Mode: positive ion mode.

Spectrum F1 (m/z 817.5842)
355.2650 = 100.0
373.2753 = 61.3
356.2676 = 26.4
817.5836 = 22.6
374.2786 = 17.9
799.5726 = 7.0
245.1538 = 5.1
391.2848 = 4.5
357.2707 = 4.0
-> Ion formula C48H81O10+; adduct and structure open. Estimated probability 1.00. Retention time: 4.5 min.
Ranked candidates for C24H40O5 [2M+H]+: cholic acid, CC(CCC(=O)O)C1CCC2C3C(O)CC4CC(O)CCC4(C)C3CC(O)C12C (0.30) | not listed (0.70)
Annotated peaks: 817.5836: C48H81O10+ (precursor) | 799.5726: C48H79O9+ | 391.2848: C24H39O4+ | 373.2753: C24H37O3+ | 355.2650: C24H35O2+ | 245.1538: C16H21O2+

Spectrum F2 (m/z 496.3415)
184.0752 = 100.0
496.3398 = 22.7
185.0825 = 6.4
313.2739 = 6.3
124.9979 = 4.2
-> Ion formula C24H51NO7P+; adduct and structure open. Estimated probability 1.00. Retention time: 5.9 min.
Annotated peaks: 496.3398: C24H51NO7P+ (precursor) | 313.2739: C19H37O3+ | 184.0752: C12H10NO+

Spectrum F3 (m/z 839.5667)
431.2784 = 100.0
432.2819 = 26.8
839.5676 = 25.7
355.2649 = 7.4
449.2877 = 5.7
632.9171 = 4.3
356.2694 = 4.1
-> Ion formula C48H80NaO10+; adduct and structure open. Estimated probability 1.00. Retention time: 4.6 min.
Annotated peaks: 839.5676: C48H80NaO10+ (precursor) | 355.2649: C24H35O2+

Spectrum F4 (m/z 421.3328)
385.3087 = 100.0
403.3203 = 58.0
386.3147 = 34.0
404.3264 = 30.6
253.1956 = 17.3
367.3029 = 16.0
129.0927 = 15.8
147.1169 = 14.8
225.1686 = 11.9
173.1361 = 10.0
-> Ion formula C26H45O4+; adduct and structure open. Estimated probability 0.99. Retention time: 4.5 min.
Ranked candidates for C26H44O4 [M+H]+: Obeticholic acid, CCC1C(O)C2C3CCC(C(C)CCC(=O)O)C3(C)CCC2C2(C)CCC(O)CC12 (0.26) | COC(=O)CCC(C)C1CCC2C3C(CCC12C)C1(C)CCC(O)CC1CC3(C)O (0.11) | CC(CCCC(C)(C)O)C1CCC2C(=CC=C3CC(O)C(O)C(O)C3)CCCC21C (0.09) | CCC1(O)CC2CC(O)CCC2(C)C2CCC3(C)C(C(C)CCC(=O)O)CCC3C21 (0.06) | not listed (0.48)
Annotated peaks: 403.3203: C26H43O3+ | 385.3087: C26H41O2+ | 147.1169: C11H15+

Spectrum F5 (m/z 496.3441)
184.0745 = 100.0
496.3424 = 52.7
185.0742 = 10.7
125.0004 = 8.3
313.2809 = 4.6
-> Ion formula C24H51NO7P+; adduct and structure open. Likely class: Glycerophospholipids. Estimated probability 0.99. Retention time: 6.0 min.
Annotated peaks: 496.3424: C24H51NO7P+ (precursor) | 125.0004: C2H6O4P+

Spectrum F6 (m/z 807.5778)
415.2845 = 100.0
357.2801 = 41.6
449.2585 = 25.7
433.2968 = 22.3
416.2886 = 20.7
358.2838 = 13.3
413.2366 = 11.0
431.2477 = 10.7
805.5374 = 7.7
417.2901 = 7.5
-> Ion formula C48H80NaO8+; adduct and structure open. Estimated probability 1.00. Retention time: 5.2 min.
Annotated peaks: 433.2968: C26H41O5+ | 357.2801: C24H37O2+

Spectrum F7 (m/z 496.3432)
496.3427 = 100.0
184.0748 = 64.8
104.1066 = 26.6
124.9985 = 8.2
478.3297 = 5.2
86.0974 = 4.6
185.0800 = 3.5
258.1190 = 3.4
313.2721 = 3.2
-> [M+H]+ of C24H50NO7P. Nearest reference: LPC 16:0; the fit is partial. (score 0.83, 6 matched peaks). Retention time: 6.1 min.
Annotated peaks: 496.3427: C24H51NO7P+ (precursor) | 478.3297: C24H49NO6P+ | 313.2721: C19H37O3+ | 104.1066: C5H14NO+ | 86.0974: C5H12N+

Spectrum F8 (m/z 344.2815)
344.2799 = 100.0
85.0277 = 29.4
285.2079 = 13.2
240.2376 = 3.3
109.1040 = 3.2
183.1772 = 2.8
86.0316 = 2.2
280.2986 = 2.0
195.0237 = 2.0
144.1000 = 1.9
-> Ion formula C19H38NO4+; adduct and structure open. Estimated probability 0.99. Retention time: 5.0 min.
Annotated peaks: 344.2799: C19H38NO4+ (precursor) | 285.2079: C16H29O4+ | 85.0277: C4H5O2+

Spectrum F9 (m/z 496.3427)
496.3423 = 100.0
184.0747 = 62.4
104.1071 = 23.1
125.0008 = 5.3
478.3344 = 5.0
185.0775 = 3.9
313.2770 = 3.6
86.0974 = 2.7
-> lysophosphatidylcholine; LPC 16:0; C24H50NO7P; [M+H]+. Retention time: 6.1 min.
Annotated peaks: 496.3423: C24H51NO7P+ (precursor) | 125.0008: C2H6O4P+ | 104.1071: C5H14NO+ | 86.0974: C5H12N+

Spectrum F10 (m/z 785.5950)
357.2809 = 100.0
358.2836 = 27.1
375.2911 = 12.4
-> Ion formula C48H81O8+; adduct and structure open. Estimated probability 1.00. Retention time: 5.2 min.
Annotated peaks: 375.2911: C24H39O3+ | 357.2809: C24H37O2+

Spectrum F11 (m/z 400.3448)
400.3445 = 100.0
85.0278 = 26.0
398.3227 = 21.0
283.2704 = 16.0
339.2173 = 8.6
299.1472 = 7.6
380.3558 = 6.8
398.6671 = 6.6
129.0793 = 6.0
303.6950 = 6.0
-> Lipid: CAR 16:0 (C23H45NO4, [M+H]+). Branching and the place of the chain on the backbone are not determined. Retention time: 6.3 min.
Annotated peaks: 400.3445: C23H46NO4+ (precursor) | 85.0278: C4H5O2+

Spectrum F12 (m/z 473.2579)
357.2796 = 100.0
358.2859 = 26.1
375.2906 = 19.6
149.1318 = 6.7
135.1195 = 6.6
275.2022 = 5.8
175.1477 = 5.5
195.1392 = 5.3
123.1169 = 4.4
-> C24H40O7S, [M+H]+: Ursodeoxycholic acid 3-sulfate or an isomer (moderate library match). CC(CCC(=O)O)C1CCC2C3C(O)CC4CC(OS(=O)(=O)O)CCC4(C)C3CCC12C. Retention time: 4.4 min.
Annotated peaks: 357.2796: C21H41O2S+ | 195.1392: C12H19O2+ | 175.1477: C13H19+ | 149.1318: C11H17+

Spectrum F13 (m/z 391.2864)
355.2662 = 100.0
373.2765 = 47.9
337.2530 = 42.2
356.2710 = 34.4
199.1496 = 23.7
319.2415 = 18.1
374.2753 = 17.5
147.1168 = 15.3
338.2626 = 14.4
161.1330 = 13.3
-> Level 3: C24H38O4 | [M+H]+ | 3a,7k-chenodeoxy-cholic-acid or isomer | CC(CCC(=O)O)C1CCC2C3C(=O)CC4CC(O)CCC4(C)C3CCC12C. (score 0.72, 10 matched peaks). Retention time: 4.9 min.
Annotated peaks: 373.2765: C24H37O3+ | 355.2662: C24H35O2+ | 337.2530: C24H33O+ | 319.2415: C24H31+ | 199.1496: C15H19+

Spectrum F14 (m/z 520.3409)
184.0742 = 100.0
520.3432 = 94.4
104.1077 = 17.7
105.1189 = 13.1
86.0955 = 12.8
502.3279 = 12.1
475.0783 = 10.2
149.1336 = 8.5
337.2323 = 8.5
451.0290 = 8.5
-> Fragments are those of a lysophosphatidylcholine. Mass fits LPC 18:2, C26H50NO7P, as [M+H]+. Retention time: 5.8 min.
Annotated peaks: 520.3432: C26H51NO7P+ (precursor) | 502.3279: C26H49NO6P+ | 184.0742: C5H15NO4P+ | 149.1336: C11H17+ | 104.1077: C5H14NO+ | 86.0955: C5H12N+

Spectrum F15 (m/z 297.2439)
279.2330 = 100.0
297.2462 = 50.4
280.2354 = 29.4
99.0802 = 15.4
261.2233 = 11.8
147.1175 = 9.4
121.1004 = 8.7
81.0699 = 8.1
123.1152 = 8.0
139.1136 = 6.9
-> Level 3: C18H32O3 | [M+H]+ | FA 18:2;O or isomer. Retention time: 5.2 min.
Annotated peaks: 279.2330: C18H31O2+ | 261.2233: C18H29O+ | 147.1175: C11H15+ | 121.1004: C9H13+ | 99.0802: C6H11O+ | 81.0699: C6H9+

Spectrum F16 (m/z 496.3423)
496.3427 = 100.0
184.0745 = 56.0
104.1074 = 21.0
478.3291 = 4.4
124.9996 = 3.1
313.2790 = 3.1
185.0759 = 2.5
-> [M+H]+ of LPC 16:0, C24H50NO7P (rule-based lipid annotation). Retention time: 6.1 min.
Annotated peaks: 496.3427: C24H51NO7P+ (precursor) | 478.3291: C24H49NO6P+ | 124.9996: C2H6O4P+ | 104.1074: C5H14NO+

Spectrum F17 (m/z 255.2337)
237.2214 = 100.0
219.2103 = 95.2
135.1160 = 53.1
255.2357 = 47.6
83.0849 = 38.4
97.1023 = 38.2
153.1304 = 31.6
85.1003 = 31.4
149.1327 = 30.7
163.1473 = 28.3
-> Ion formula C16H31O2+; adduct and structure open. Estimated probability 1.00. Retention time: 5.7 min.
Annotated peaks: 237.2214: C16H29O+ | 219.2103: C16H27+ | 135.1160: C10H15+ | 97.1023: C7H13+ | 85.1003: C6H13+ | 83.0849: C6H11+

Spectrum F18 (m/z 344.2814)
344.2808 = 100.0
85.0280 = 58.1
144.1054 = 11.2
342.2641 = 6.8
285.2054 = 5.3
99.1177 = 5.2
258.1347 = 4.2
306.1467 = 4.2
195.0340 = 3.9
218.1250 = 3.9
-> Ion formula C19H38NO4+; adduct and structure open. Estimated probability 0.99. Retention time: 4.9 min.
Annotated peaks: 344.2808: C19H38NO4+ (precursor) | 285.2054: C16H29O4+ | 99.1177: C7H15+ | 85.0280: C4H5O2+

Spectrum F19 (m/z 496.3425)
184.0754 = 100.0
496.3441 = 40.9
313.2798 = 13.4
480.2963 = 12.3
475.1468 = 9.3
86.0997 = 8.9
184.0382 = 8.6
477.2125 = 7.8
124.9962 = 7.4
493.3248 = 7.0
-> Lipid: LPC 16:0 (C24H50NO7P, [M+H]+). Retention time: 5.9 min.
Annotated peaks: 496.3441: C24H51NO7P+ (precursor) | 184.0754: C12H10NO+

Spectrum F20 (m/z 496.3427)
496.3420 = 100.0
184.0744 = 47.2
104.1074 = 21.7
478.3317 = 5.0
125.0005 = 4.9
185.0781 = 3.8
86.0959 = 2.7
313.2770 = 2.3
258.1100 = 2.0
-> Fragments are those of a lysophosphatidylcholine. Mass fits LPC 16:0, C24H50NO7P, as [M+H]+. Retention time: 6.1 min.
Annotated peaks: 496.3420: C24H51NO7P+ (precursor) | 478.3317: C24H49NO6P+ | 258.1100: C8H21NO6P+ | 125.0005: C2H6O4P+ | 104.1074: C5H14NO+ | 86.0959: C5H12N+

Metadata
Organism or sample type: Homo sapiens
Acquired on: impact
Time: day 18
Material: feces
Clinical group: healthy
Method: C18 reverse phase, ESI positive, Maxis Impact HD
Extract: ethanol-water (9:1)
Title: Malawi Legume Study
